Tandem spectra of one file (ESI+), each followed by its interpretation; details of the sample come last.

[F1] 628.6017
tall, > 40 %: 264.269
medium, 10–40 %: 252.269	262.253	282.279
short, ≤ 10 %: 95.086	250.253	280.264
Composition C42H78NO2+; not identified further. Class: Sphingolipids. It comes off at 3768 s.
Peaks: 282.279: C18H36NO+ | 280.264: C18H34NO+ | 264.269: C18H34N+ | 262.253: C18H32N+ | 252.269: C17H34N+ | 250.253: C17H32N+

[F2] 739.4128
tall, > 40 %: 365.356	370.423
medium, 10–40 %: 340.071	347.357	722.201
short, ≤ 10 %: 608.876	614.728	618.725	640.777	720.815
Not annotated. It comes off at 3827 s.

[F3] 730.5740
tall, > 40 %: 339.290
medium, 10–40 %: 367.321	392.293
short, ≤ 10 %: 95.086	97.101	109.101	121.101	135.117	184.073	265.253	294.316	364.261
Composition C41H81NO7P+; not identified further. Class: Glycerophospholipids. It comes off at 3741 s.
Peaks: 392.293: C20H43NO4P+ | 367.321: C23H43O3+ | 339.290: C21H39O3+ | 294.316: C20H40N+

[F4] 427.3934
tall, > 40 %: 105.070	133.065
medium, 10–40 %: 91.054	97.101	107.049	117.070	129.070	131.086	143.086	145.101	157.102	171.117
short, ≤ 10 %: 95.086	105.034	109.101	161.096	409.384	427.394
Composition C30H51O+; not identified further. It comes off at 3707 s.
Peaks: 427.394: C30H51O+ precursor | 409.384: C30H49+ | 171.117: C13H15+ | 161.096: C11H13O+ | 157.102: C12H13+ | 145.101: C11H13+ | 143.086: C11H11+ | 133.065: C9H9O+ | 131.086: C10H11+ | 129.070: C10H9+ | 117.070: C9H9+ | 109.101: C8H13+ | 107.049: C7H7O+ | 105.070: C8H9+ | 105.034: C7H5O+ | 97.101: C7H13+ | 95.086: C7H11+ | 91.054: C7H7+

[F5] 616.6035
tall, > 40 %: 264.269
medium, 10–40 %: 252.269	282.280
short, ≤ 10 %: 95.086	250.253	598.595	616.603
[M+H-H2O]+ of Cer 18:1;O2/23:1, C41H79NO3 (rule-based lipid annotation). It comes off at 3796 s.
Peaks: 616.603: C41H78NO2+ precursor | 282.280: C18H36NO+ | 264.269: C18H34N+ | 252.269: C17H34N+ | 250.253: C17H32N+

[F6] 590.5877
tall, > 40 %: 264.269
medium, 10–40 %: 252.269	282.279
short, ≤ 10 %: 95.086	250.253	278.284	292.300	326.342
Lipid: Cer 18:1;O2/21:0 (C39H77NO3, [M+H-H2O]+). It comes off at 3797 s.
Peaks: 282.279: C18H36NO+ | 278.284: C19H36N+ | 264.269: C18H34N+ | 252.269: C17H34N+

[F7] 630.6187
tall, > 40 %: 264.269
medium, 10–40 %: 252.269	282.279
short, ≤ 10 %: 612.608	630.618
Composition C42H80NO2+; not identified further. Class: Sphingolipids. It comes off at 3845 s.
Peaks: 630.618: C42H80NO2+ precursor | 282.279: C18H36NO+ | 264.269: C18H34N+ | 252.269: C17H34N+

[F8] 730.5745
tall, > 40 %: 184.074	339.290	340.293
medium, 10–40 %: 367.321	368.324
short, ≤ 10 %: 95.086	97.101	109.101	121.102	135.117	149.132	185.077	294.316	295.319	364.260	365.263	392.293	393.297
Composition C41H81NO7P+; not identified further. Class: Glycerophospholipids. It comes off at 3805 s.
Peaks: 367.321: C23H43O3+ | 339.290: C21H39O3+ | 294.316: C20H40N+ | 184.074: C5H15NO4P+ | 97.101: C7H13+ | 95.086: C7H11+

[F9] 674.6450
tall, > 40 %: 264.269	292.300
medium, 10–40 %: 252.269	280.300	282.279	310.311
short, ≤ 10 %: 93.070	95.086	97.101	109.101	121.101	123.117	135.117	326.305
Lipid: Cer 44:3;O2 (C44H83NO3, [M+H]+). It comes off at 3890 s.
Peaks: 310.311: C20H40NO+ | 292.300: C20H38N+ | 282.279: C18H36NO+ | 280.300: C19H38N+ | 264.269: C18H34N+ | 252.269: C17H34N+ | 109.101: C8H13+ | 95.086: C7H11+

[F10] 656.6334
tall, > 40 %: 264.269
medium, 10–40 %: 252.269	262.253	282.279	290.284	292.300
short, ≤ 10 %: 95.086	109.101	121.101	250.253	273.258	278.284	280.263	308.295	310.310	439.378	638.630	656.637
ceramide; Cer 44:3;O2; C44H83NO3; [M+H-H2O]+. It comes off at 3882 s.
Peaks: 656.637: C44H82NO2+ precursor | 308.295: C20H38NO+ | 292.300: C20H38N+ | 290.284: C20H36N+ | 282.279: C18H36NO+ | 280.263: C18H34NO+ | 264.269: C18H34N+ | 262.253: C18H32N+ | 252.269: C17H34N+ | 95.086: C7H11+

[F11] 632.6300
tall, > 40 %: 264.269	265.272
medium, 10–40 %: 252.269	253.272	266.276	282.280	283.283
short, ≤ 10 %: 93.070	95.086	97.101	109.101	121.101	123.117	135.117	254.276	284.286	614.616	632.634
ceramide; Cer 18:1;O2/24:0; C42H83NO3; [M+H-H2O]+. It comes off at 3850 s.
Peaks: 632.634: C42H82NO2+ precursor | 282.280: C18H36NO+ | 264.269: C18H34N+ | 252.269: C17H34N+ | 109.101: C8H13+ | 97.101: C7H13+ | 95.086: C7H11+

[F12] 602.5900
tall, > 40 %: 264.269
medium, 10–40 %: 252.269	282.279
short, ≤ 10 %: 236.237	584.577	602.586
Head-group and chain ions give ceramide: Cer 18:1;O2/22:1, C40H77NO3, [M+H-H2O]+. It comes off at 3740 s.
Peaks: 602.586: C40H76NO2+ precursor | 282.279: C18H36NO+ | 264.269: C18H34N+ | 252.269: C17H34N+

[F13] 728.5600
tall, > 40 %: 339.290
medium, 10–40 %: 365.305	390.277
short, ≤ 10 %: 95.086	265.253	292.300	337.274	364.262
C41H79NO7P+; most likely C41H78NO7P as [M+H]+. No structure assigned. Class: Glycerophospholipids. It comes off at 3696 s.
Peaks: 365.305: C23H41O3+ | 339.290: C21H39O3+ | 337.274: C21H37O3+

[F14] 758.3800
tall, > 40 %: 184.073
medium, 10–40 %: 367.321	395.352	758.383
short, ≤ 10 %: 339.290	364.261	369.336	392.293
Unknown. It comes off at 3878 s.

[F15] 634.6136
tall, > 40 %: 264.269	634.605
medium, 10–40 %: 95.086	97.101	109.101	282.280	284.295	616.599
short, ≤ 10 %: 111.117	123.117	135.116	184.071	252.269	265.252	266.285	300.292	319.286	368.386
Level 3: Cer 18:1;O2/23:1 | C41H79NO3 | [M+H]+. Double-bond positions are not determined. It comes off at 3800 s.
Peaks: 319.286: C21H37NO+• | 284.295: C18H38NO+ | 282.280: C18H36NO+ | 266.285: C18H36N+ | 265.252: C18H33O+ | 264.269: C18H34N+ | 252.269: C17H34N+ | 135.116: C10H15+ | 123.117: C9H15+ | 111.117: C8H15+ | 109.101: C8H13+ | 97.101: C7H13+ | 95.086: C7H11+

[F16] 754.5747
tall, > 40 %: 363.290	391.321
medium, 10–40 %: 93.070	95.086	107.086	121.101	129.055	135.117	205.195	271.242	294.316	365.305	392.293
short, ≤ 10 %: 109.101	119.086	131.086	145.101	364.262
Composition C43H81NO7P+; not identified further. Class: Glycerophospholipids. It comes off at 3693 s.
Peaks: 392.293: C20H43NO4P+ | 391.321: C25H43O3+ | 365.305: C23H41O3+ | 364.262: C18H39NO4P+ | 363.290: C23H39O3+ | 294.316: C20H40N+ | 271.242: C20H31+ | 205.195: C15H25+ | 145.101: C11H13+ | 135.117: C10H15+ | 131.086: C10H11+ | 129.055: C6H9O3+ | 121.101: C9H13+ | 119.086: C9H11+ | 109.101: C8H13+ | 107.086: C8H11+ | 95.086: C7H11+ | 93.070: C7H9+

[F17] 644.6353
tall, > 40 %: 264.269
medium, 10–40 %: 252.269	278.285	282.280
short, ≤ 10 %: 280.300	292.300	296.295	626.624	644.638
Composition C43H82NO2+; not identified further. Class: Sphingolipids. It comes off at 3897 s.
Peaks: 644.638: C43H82NO2+ precursor | 292.300: C20H38N+ | 282.280: C18H36NO+ | 278.285: C19H36N+ | 264.269: C18H34N+ | 252.269: C17H34N+

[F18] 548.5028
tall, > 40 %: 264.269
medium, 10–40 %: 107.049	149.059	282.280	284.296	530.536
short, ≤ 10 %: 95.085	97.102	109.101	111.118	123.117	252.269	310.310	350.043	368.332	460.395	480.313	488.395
[M+H]+ of Cer 18:1;O2/17:2, C35H65NO3 (rule-based lipid annotation). Double-bond positions are not determined. It comes off at 3777 s.
Peaks: 310.310: C20H40NO+ | 284.296: C18H38NO+ | 282.280: C18H36NO+ | 264.269: C18H34N+ | 252.269: C17H34N+ | 149.059: C9H9O2+ | 123.117: C9H15+ | 109.101: C8H13+ | 107.049: C7H7O+ | 97.102: C7H13+ | 95.085: C7H11+

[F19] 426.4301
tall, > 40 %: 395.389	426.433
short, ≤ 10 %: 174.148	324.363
Composition C27H56NO2+; not identified further. Class: Fatty Acyls. It comes off at 3774 s.
Peaks: 426.433: C27H56NO2+ precursor | 395.389: C26H51O2+

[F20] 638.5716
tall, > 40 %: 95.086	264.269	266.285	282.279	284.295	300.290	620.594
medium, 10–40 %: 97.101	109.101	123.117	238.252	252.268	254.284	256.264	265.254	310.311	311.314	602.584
Composition C39H76NO5+; not identified further. Class: Glycerolipids. It comes off at 3733 s.
Peaks: 310.311: C20H40NO+ | 300.290: C18H38NO2+ | 284.295: C18H38NO+ | 282.279: C18H36NO+ | 266.285: C18H36N+ | 265.254: C18H33O+ | 264.269: C18H34N+ | 256.264: C16H34NO+ | 254.284: C17H36N+ | 252.268: C17H34N+ | 238.252: C16H32N+ | 123.117: C9H15+ | 109.101: C8H13+ | 97.101: C7H13+ | 95.086: C7H11+

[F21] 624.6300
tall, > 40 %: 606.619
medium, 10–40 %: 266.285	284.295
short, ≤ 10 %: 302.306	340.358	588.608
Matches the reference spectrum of Cer 40:0;O2: C40H81NO3, ion [M+H]+. Compound class: ceramide. It comes off at 3896 s.
Peaks: 606.619: C40H80NO2+ | 588.608: C40H78NO+ | 340.358: C22H46NO+ | 302.306: C18H40NO2+ | 284.295: C18H38NO+ | 266.285: C18H36N+

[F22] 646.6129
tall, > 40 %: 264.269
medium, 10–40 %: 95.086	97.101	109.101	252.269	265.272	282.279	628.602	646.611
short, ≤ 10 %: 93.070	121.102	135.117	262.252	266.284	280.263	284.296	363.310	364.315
Lipid: Cer 18:1;O2/24:2 (C42H79NO3, [M+H]+). It comes off at 3771 s.
Peaks: 646.611: C42H80NO3+ precursor | 628.602: C42H78NO2+ | 284.296: C18H38NO+ | 282.279: C18H36NO+ | 280.263: C18H34NO+ | 266.284: C18H36N+ | 264.269: C18H34N+ | 262.252: C18H32N+ | 252.269: C17H34N+ | 135.117: C10H15+ | 121.102: C9H13+ | 109.101: C8H13+ | 97.101: C7H13+ | 95.086: C7H11+ | 93.070: C7H9+

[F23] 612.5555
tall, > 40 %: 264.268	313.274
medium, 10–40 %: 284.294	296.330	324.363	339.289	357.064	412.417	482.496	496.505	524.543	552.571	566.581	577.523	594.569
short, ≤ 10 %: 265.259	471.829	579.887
Composition C37H74NO5+; not identified further. Class: Glycerolipids. It comes off at 3725 s.
Peaks: 577.523: C37H69O4+ | 524.543: C34H70NO2+ | 482.496: C31H64NO2+ | 412.417: C26H54NO2+ | 339.289: C21H39O3+ | 324.363: C22H46N+ | 313.274: C19H37O3+ | 296.330: C20H42N+ | 284.294: C18H38NO+ | 264.268: C18H34N+

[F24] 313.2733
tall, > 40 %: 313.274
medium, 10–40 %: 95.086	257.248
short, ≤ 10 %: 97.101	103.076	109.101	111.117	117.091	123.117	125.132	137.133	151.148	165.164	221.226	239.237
Composition C19H37O3+; not identified further. Class: Glycerolipids. It comes off at 3829 s.
Peaks: 313.274: C19H37O3+ precursor | 257.248: C16H33O2+ | 239.237: C16H31O+ | 221.226: C16H29+ | 165.164: C12H21+ | 151.148: C11H19+ | 137.133: C10H17+ | 125.132: C9H17+ | 123.117: C9H15+ | 117.091: C6H13O2+ | 111.117: C8H15+ | 109.101: C8H13+ | 103.076: C5H11O2+ | 97.101: C7H13+ | 95.086: C7H11+

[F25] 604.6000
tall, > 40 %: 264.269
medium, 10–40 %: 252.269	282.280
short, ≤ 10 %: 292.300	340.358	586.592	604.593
Fragments are those of a ceramide. Mass fits Cer 18:1;O2/22:0, C40H79NO3, as [M+H-H2O]+. Double-bond positions are not determined. It comes off at 3850 s.
Peaks: 292.300: C20H38N+ | 282.280: C18H36NO+ | 264.269: C18H34N+ | 252.269: C17H34N+

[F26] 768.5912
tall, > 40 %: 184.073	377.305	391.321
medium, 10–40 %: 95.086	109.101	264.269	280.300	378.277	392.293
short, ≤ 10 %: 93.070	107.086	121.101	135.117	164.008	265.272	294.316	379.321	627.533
Composition C44H83NO7P+; not identified further. Class: Glycerophospholipids. It comes off at 3745 s.
Peaks: 627.533: C41H71O4+ | 392.293: C20H43NO4P+ | 391.321: C25H43O3+ | 379.321: C24H43O3+ | 378.277: C19H41NO4P+ | 377.305: C24H41O3+ | 294.316: C20H40N+ | 280.300: C19H38N+ | 264.269: C18H34N+ | 184.073: C5H15NO4P+ | 135.117: C10H15+ | 121.101: C9H13+ | 109.101: C8H13+ | 107.086: C8H11+ | 95.086: C7H11+ | 93.070: C7H9+

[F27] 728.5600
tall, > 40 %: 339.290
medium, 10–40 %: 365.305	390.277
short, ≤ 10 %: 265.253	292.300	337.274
C41H79NO7P+; most likely C41H78NO7P as [M+H]+. No structure assigned. Class: Glycerophospholipids. It comes off at 3825 s.
Peaks: 390.277: C20H41NO4P+ | 365.305: C23H41O3+ | 339.290: C21H39O3+

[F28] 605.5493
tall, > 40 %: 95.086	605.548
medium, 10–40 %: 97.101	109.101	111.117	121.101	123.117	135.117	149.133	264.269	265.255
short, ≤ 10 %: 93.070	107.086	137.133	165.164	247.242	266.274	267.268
C39H73O4+; most likely C39H74O5 as [M+H-H2O]+. No structure assigned. Class: Glycerolipids. It comes off at 3808 s.
Peaks: 605.548: C39H73O4+ precursor | 267.268: C18H35O+ | 247.242: C18H31+ | 165.164: C12H21+ | 149.133: C11H17+ | 137.133: C10H17+ | 135.117: C10H15+ | 123.117: C9H15+ | 121.101: C9H13+ | 111.117: C8H15+ | 109.101: C8H13+ | 107.086: C8H11+ | 97.101: C7H13+ | 95.086: C7H11+ | 93.070: C7H9+

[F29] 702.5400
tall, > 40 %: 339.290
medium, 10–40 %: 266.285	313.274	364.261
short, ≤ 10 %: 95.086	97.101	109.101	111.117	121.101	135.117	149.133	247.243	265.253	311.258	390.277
C39H77NO7P+; most likely C39H76NO7P as [M+H]+. No structure assigned. Class: Glycerophospholipids. It comes off at 3703 s.
Peaks: 364.261: C18H39NO4P+ | 339.290: C21H39O3+ | 313.274: C19H37O3+ | 266.285: C18H36N+ | 121.101: C9H13+ | 109.101: C8H13+ | 95.086: C7H11+

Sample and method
Species: Homo sapiens
MS platform: LTQ Orbitrap Velos
Extract: MPLEx chloroform/methanol, lipid phase
Material: primary human airway epithelial cells
Method: lipidomics, positive mode, LC-MS/MS, LTQ Orbitrap Velos
Treatment: icMERS-CoV infection
Time: 36 h
Dataset: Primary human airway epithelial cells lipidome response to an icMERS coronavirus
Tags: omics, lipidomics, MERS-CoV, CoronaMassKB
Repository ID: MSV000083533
